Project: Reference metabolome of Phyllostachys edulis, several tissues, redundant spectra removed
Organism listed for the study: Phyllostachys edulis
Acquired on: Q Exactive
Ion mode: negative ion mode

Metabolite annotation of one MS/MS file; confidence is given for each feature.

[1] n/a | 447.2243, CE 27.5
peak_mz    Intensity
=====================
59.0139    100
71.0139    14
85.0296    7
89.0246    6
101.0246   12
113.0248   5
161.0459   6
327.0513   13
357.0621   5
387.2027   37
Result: The ion is C21H35O10-. Class: Prenol lipids.
Fragment ions: 387.2027 C19H31O8-; 161.0459 C6H9O5-; 113.0248 C5H5O3-; 101.0246 C4H5O3-; 89.0246 C3H5O3-; 85.0296 C4H5O2-; 71.0139 C3H3O2-; 59.0139 C2H3O2-

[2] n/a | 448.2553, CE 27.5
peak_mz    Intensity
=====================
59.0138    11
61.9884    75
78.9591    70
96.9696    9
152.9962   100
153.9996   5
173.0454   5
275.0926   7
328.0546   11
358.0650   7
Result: Unknown.

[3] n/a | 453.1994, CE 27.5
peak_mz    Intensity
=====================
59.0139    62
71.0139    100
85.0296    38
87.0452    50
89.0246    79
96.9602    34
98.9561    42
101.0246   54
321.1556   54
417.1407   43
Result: Ion C19H33O12-; neutral C19H34O12, RDBE 3; structure open.
Fragment ions: 321.1556 C14H25O8-; 101.0246 C4H5O3-; 89.0246 C3H5O3-; 87.0452 C4H7O2-; 85.0296 C4H5O2-; 71.0139 C3H3O2-; 59.0139 C2H3O2-

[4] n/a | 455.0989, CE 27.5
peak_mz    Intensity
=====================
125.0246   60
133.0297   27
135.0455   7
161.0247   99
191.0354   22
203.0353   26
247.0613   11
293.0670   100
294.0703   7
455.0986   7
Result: The ion is C23H19O10-.
Fragment ions: 455.0986 C23H19O10- (precursor); 293.0670 C14H13O7-; 247.0613 C13H11O5-; 203.0353 C11H7O4-; 191.0354 C10H7O4-; 161.0247 C9H5O3-; 135.0455 C8H7O2-; 133.0297 C8H5O2-; 125.0246 C6H5O3-

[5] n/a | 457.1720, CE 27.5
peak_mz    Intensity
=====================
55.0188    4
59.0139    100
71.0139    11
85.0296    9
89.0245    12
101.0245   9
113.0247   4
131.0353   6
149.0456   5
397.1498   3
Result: The ion is C21H29O11-.
Fragment ions: 149.0456 C5H9O5-; 131.0353 C5H7O4-; 113.0247 C5H5O3-; 101.0245 C4H5O3-; 89.0245 C3H5O3-; 85.0296 C4H5O2-; 71.0139 C3H3O2-; 59.0139 C2H3O2-; 55.0188 C3H3O-
